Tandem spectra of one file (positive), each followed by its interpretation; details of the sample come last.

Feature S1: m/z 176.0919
159.0654	999	C7H11O4+
113.0598	696	C6H9O2+
141.0547	368	C7H9O3+
123.0442	191	C7H7O2+
116.0708	95
104.0709	60
95.0493	52	C6H7O+
134.9619	27
79.0549	24
90.9481	23
144.0664	22
Which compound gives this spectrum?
Likely formula C7H10O4 ([M+NH4]+, ion C7H14NO4+). (p = 0.92). Retention time: 125 s.

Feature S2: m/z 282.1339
282.1358	999	C14H20NO5+ precursor
236.1285	295	C13H18NO3+
194.1184	110	C11H16NO2+
151.0754	95	C9H11O2+
178.0860	92	C10H12NO2+
224.0925	91	C11H14NO4+
149.0965	91	C10H13O+
264.1631	85
191.1074	65	C12H15O2+
264.1242	63	C14H18NO4+
240.1241	61	C12H18NO4+
265.1199	57
103.0393	53	C4H7O3+
105.0704	44	C8H9+
222.1488	39
107.0860	39	C8H11+
208.1337	38	C12H18NO2+
169.0502	35	C8H9O4+
127.0397	32	C6H7O3+
218.1182	31	C13H16NO2+
222.1138	31
97.0288	30	C5H5O2+
Identity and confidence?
Likely formula C14H19NO5 ([M+H]+, ion C14H20NO5+). (p = 0.94). Retention time: 128 s.

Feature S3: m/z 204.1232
144.0657	999	C6H10NO3+
186.0661	404
154.0864	291	C8H12NO2+
126.0915	252	C7H12NO+
130.0499	227	C5H8NO3+
109.0649	218	C7H9O+
169.0859	212	C9H13O3+
116.0709	99	C5H10NO2+
126.0552	89	C6H8NO2+
84.0447	80	C4H6NO+
186.1126	77	C9H16NO3+
98.0605	75	C5H8NO+
123.0804	66	C8H11O+
162.0765	63	C6H12NO4+
138.0551	60	C7H8NO2+
190.0710	60
172.0974	59	C8H14NO3+
128.1071	57	C7H14NO+
112.0758	54	C6H10NO+
97.0648	51	C6H9O+
81.0701	51	C6H9+
158.0814	50	C7H12NO3+
Which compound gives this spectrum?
The ion is C9H18NO4+. (p = 1.00). Retention time: 128 s.

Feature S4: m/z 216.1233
98.0602	999	C5H8NO+
216.1237	817	C10H18NO4+ precursor
140.0706	811	C7H10NO2+
125.0598	619	C7H9O2+
156.1023	515	C8H14NO2+
113.0598	452	C6H9O2+
184.0970	413	C9H14NO3+
142.0865	337	C7H12NO2+
97.0650	281	C6H9O+
124.0757	264	C7H10NO+
166.0865	259	C9H12NO2+
172.0970	171	C8H14NO3+
157.0857	107	C8H13O3+
100.0759	95	C5H10NO+
139.0757	89	C8H11O2+
85.0653	81	C5H9O+
199.0975	66	C10H15O4+
198.1127	60	C10H16NO3+
112.0760	60	C6H10NO+
110.0605	60	C6H8NO+
152.0715	58	C8H10NO2+
114.0920	54	C6H12NO+
Identity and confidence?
The ion is C10H18NO4+. (p = 1.00). Retention time: 129 s.

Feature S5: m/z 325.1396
325.1401	999	C15H21N2O6+ precursor
165.0548	434	C9H9O3+
182.0815	422	C9H12NO3+
136.0760	393	C8H10NO+
307.1298	342	C15H19N2O5+
289.1191	230	C15H17N2O4+
308.1116	175
84.0446	160	C4H6NO+
293.1134	133	C14H17N2O5+
144.0660	126	C6H10NO3+
237.0872	104	C11H13N2O4+
147.0444	100	C9H7O2+
119.0494	91	C8H7O+
262.1077	89	C14H16NO4+
275.1026	83	C14H15N2O4+
279.1342	72	C14H19N2O4+
247.1087	66	C13H15N2O3+
123.0446	65	C7H7O2+
168.0662	61	C8H10NO3+
307.1659	57
263.1410	56
202.0873	56	C12H12NO2+
Annotation?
Likely formula C15H20N2O6 ([M+H]+, ion C15H21N2O6+). (p = 0.95). Retention time: 132 s.

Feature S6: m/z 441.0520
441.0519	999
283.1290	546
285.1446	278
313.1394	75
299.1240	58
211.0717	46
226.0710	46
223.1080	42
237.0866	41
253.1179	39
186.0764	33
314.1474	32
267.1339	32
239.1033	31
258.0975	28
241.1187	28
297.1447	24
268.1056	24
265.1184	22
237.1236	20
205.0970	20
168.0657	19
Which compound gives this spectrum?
No annotation. Retention time: 139 s.

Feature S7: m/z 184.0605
170.0449	999	C7H8NO4+
142.0500	638	C6H8NO3+
184.0605	300	C8H10NO4+ precursor
106.0288	67	C6H4NO+
113.1073	26
142.0861	24
124.0757	22
78.0340	21
124.0392	20
166.0862	20
Identity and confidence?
Likely formula C8H9NO4 ([M+H]+, ion C8H10NO4+). (p = 0.99). Retention time: 140 s.
Possible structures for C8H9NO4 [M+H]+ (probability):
  methyl 5-(dihydroxymethyl)pyridine-2-carboxylate, COC(=O)c1ccc(C(O)O)cn1, p=0.16
  not listed, p=0.84

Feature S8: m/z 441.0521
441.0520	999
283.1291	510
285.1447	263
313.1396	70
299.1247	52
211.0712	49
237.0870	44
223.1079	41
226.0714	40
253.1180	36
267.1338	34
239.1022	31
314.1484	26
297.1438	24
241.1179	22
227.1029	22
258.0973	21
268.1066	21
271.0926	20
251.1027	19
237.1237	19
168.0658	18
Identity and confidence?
Unassigned. Retention time: 144 s.

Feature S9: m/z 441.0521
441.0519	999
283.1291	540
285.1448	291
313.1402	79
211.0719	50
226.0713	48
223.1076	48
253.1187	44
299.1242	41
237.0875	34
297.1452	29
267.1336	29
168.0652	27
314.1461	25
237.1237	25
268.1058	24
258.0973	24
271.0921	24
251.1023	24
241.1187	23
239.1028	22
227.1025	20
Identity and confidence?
No annotation. Retention time: 149 s.

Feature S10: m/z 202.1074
125.0598	999	C7H9O2+
142.0864	859	C7H12NO2+
128.0707	740	C6H10NO2+
111.0554	730
97.0649	536	C6H9O+
166.0862	485	C9H12NO2+
124.0758	470	C7H10NO+
202.1071	463	C9H16NO4+ precursor
95.0604	412
98.0602	363	C5H8NO+
126.0549	348	C6H8NO2+
184.0971	325	C9H14NO3+
96.0809	302	C6H10N+
84.0446	281	C4H6NO+
110.0601	235	C6H8NO+
100.0757	230	C5H10NO+
111.0441	225	C6H7O2+
140.0703	217	C7H10NO2+
170.0812	205	C8H12NO3+
83.0493	201	C5H7O+
86.0603	122	C4H8NO+
112.0758	108	C6H10NO+
What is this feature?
The ion is C9H16NO4+. (p = 1.00). Retention time: 152 s.

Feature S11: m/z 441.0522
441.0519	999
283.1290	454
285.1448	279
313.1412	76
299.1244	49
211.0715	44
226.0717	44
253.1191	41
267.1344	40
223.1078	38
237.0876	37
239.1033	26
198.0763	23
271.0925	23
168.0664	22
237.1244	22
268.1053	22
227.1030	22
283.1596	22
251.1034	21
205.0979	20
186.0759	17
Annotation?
Not annotated. Retention time: 154 s.

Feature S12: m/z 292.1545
292.1554	999	C16H22NO4+ precursor
247.0972	80	C14H15O4+
136.0620	58
182.0807	33	C9H12NO3+
124.0396	33	C6H6NO2+
168.0661	32	C8H10NO3+
260.1291	30	C15H18NO3+
216.1382	30	C14H18NO+
138.0554	25	C7H8NO2+
115.0390	25	C5H7O3+
150.0554	24	C8H8NO2+
83.0493	24	C5H7O+
192.0655	24	C10H10NO3+
111.0441	21	C6H7O2+
274.1453	20
274.1056	20
247.1447	19
155.0701	19	C8H11O3+
248.1641	19	C15H22NO2+
246.1122	18	C14H16NO3+
126.0552	17	C6H8NO2+
122.0603	16	C7H8NO+
Which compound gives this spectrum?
The ion is C16H22NO4+. (p = 0.96). Retention time: 156 s.

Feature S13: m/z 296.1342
187.0603	999	C8H11O5+
97.0286	682	C5H5O2+
127.0391	612	C6H7O3+
219.0865	323	C9H15O6+
99.0441	208	C5H7O2+
109.0287	147	C6H5O2+
247.0809	123	C10H15O7+
169.0499	101	C8H9O4+
229.0710	91	C10H13O6+
141.0548	78	C7H9O3+
129.0549	74	C6H9O3+
85.0286	73	C4H5O2+
279.1374	72
81.0337	70	C5H5O+
246.0972	68	C10H16NO6+
278.1413	54
145.0496	53	C6H9O4+
278.1756	53
102.0550	47
173.0813	43	C8H13O4+
251.1391	43
260.0919	43
Identity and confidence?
Likely formula C11H18O8 ([M+NH4]+, ion C11H22NO8+). (p = 0.98). Retention time: 156 s.

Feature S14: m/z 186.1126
168.1021	999	C9H14NO2+
186.1127	936	C9H16NO3+ precursor
111.0806	613	C7H11O+
137.0599	192	C8H9O2+
155.0704	165	C8H11O3+
126.0552	104	C6H8NO2+
85.0651	103	C5H9O+
126.0914	87	C7H12NO+
93.0701	81	C7H9+
113.0599	60	C6H9O2+
109.0648	48	C7H9O+
154.0864	27
144.0658	27
98.0601	26
81.0700	24
154.0501	24
168.0653	23
111.0441	22
91.0543	21
What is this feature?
The ion is C9H16NO3+. (p = 1.00). Retention time: 161 s.

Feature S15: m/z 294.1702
294.1704	999	C16H24NO4+ precursor
276.1603	50	C16H22NO3+
230.1544	31	C15H20NO+
96.0808	30	C6H10N+
182.0813	29	C9H12NO3+
248.1650	24	C15H22NO2+
276.1270	24
249.1242	20
277.1203	20
201.0653	17
113.0601	15	C6H9O2+
220.1334	11	C13H18NO2+
234.1501	10	C14H20NO2+
134.0968	10	C9H12N+
85.0287	10	C4H5O2+
159.0655	9	C7H11O4+
170.0815	9	C8H12NO3+
276.1893	9
248.1283	9	C14H18NO3+
120.0810	9	C8H10N+
250.1807	8	C15H24NO2+
234.0775	8
Identity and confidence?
The ion is C16H24NO4+. (p = 0.98). Retention time: 161 s.

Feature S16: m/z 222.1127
204.1021	999	C12H14NO2+
222.1128	940	C12H16NO3+ precursor
176.1072	765	C11H14NO+
147.0680	144	C9H9NO+•
161.0837	78
91.0544	49	C7H7+
148.0757	47	C9H10NO+
178.1219	24
189.0795	21
190.0855	21
Which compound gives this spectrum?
Likely formula C12H15NO3 ([M+H]+, ion C12H16NO3+). (p = 0.92). Retention time: 162 s.

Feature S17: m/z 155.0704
127.0755	999	C7H11O2+
109.0649	310	C7H9O+
81.0701	253	C6H9+
95.0492	212	C6H7O+
85.0650	194	C5H9O+
155.0706	61	C8H11O3+ precursor
83.0494	36
79.0545	31
Identity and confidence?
The ion is C8H11O3+. (p = 1.00). Retention time: 162 s.

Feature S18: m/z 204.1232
126.0915	999
154.0864	900	C8H12NO2+
169.0861	811	C9H13O3+
141.0911	688	C8H13O2+
204.1228	460	C9H18NO4+ precursor
109.0650	417	C7H9O+
187.0968	320	C9H15O4+
127.0755	267	C7H11O2+
129.0912	263	C7H13O2+
81.0701	215	C6H9+
158.1174	191	C8H16NO2+
123.0805	182	C8H11O+
99.0806	165	C6H11O+
97.0649	153	C6H9O+
88.0758	126
151.0754	114	C9H11O2+
172.0607	87
115.0392	86	C5H7O3+
83.0495	85	C5H7O+
111.0442	84	C6H7O2+
115.0755	83	C6H11O2+
186.1126	81	C9H16NO3+
Which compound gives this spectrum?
The ion is C9H18NO4+. (p = 1.00). Retention time: 163 s.

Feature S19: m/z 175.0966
99.0442	999	C5H7O2+
111.0442	832	C6H7O2+
75.0444	809	C3H7O2+
83.0494	528	C5H7O+
87.0443	379	C4H7O2+
85.0287	353	C4H5O2+
97.0649	227	C6H9O+
115.0755	161	C6H11O2+
143.0704	141	C7H11O3+
125.0598	109	C7H9O2+
101.0597	101	C5H9O2+
89.0598	80	C4H9O2+
85.0651	77	C5H9O+
127.0750	50	C7H11O2+
129.0809	46
111.0809	27
113.0597	25
129.0909	24
95.0490	23
103.0755	22
82.0416	21
97.0286	20
Best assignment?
The ion is C8H15O4+. (p = 1.00). Retention time: 166 s.

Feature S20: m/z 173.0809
127.0755	999	C7H11O2+
109.0649	137	C7H9O+
155.0704	115	C8H11O3+
81.0701	101	C6H9+
85.0650	97	C5H9O+
95.0493	83	C6H7O+
Identity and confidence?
Likely formula C8H12O4 ([M+H]+, ion C8H13O4+). (p = 0.85). Retention time: 166 s.

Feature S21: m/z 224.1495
99.0442	999	C5H7O2+
75.0444	320	C3H7O2+
143.0705	301	C7H11O3+
111.0442	284	C6H7O2+
85.0286	284	C4H5O2+
206.1172	154
87.0443	110	C4H7O2+
175.0968	109	C8H15O4+
83.0494	101	C5H7O+
157.0862	82	C8H13O3+
103.0755	75	C5H11O2+
125.0601	70	C7H9O2+
206.0789	58
164.0706	50
115.0754	50	C6H11O2+
200.9723	47
97.0648	46	C6H9O+
101.0598	43	C5H9O2+
155.9742	38
178.0864	37
192.0656	37
89.0597	36
Which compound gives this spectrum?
Likely formula C9H18O5 ([M+NH4]+, ion C9H22NO5+). (p = 0.99). Retention time: 167 s.

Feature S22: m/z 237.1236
120.0809	999	C8H10N+
237.1242	374	C12H17N2O3+ precursor
219.1138	42	C12H15N2O2+
205.0971	40	C11H13N2O2+
219.1493	25
177.1029	21
220.0971	21
Which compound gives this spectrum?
Likely formula C12H16N2O3 ([M+H]+, ion C12H17N2O3+). Class: Carboxylic acids and derivatives. (p = 0.95). Retention time: 167 s.
Possible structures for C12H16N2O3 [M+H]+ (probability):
  2-(ethylcarbamoylamino)-3-phenylpropanoic acid, CCNC(=O)NC(Cc1ccccc1)C(=O)O, p=0.14
  Ala-phe, CC(N)C(=O)NC(Cc1ccccc1)C(=O)O, p=0.11
  beta-Ala-Phe, NCCC(=O)NC(Cc1ccccc1)C(=O)O, p=0.05
  not listed, p=0.70

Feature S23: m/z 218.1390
183.1018	999	C10H15O3+
140.0704	486
172.0870	425
165.0912	380	C10H13O2+
144.0661	373
137.0598	291	C8H9O2+
138.0548	289
155.1066	272	C9H15O2+
155.0709	271	C8H11O3+
168.0653	260
144.1022	228
84.0444	225
123.0804	220	C8H11O+
126.0554	218
201.0765	214
201.1125	214	C10H17O4+
99.0444	198	C5H7O2+
127.0754	191	C7H11O2+
98.0599	190
176.9723	174
158.0821	174	C7H12NO3+
109.0649	169	C7H9O+
Identity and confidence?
The ion is C10H20NO4+. (p = 0.92). Retention time: 168 s.

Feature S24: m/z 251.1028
88.0395	999	C3H6NO2+
251.1036	327	C12H15N2O4+ precursor
164.0708	177	C9H10NO2+
233.1288	161
146.0602	144	C9H8NO+
120.0810	82	C8H10N+
233.0934	57
205.1342	46
219.1132	36
206.1183	25
What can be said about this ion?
The ion is C12H15N2O4+. (p = 0.99). Retention time: 170 s.

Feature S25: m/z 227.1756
227.1756	999	C12H23N2O2+ precursor
209.1651	224	C12H21N2O+
96.0809	190	C6H10N+
114.0915	118	C6H12NO+
113.1075	35	C6H13N2+
79.0546	16	C6H7+
97.0650	8
115.0754	7
Annotation?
The ion is C12H23N2O2+. (p = 0.99). Retention time: 172 s.

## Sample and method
MS platform: Q Exactive
Preparation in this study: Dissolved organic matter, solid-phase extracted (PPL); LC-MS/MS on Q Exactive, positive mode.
Study design: Dissolved organic matter samples were analysed by LC-MS/MS as part of an inter-laboratory comparison. Sample types appear to be A, M and mixtures of A with M at different proportions, with triplicate runs.
Run details: method: Q Exactive, positive mode, MS2; material: dissolved organic matter
Study: DOM Interlab-LCMS Lab1
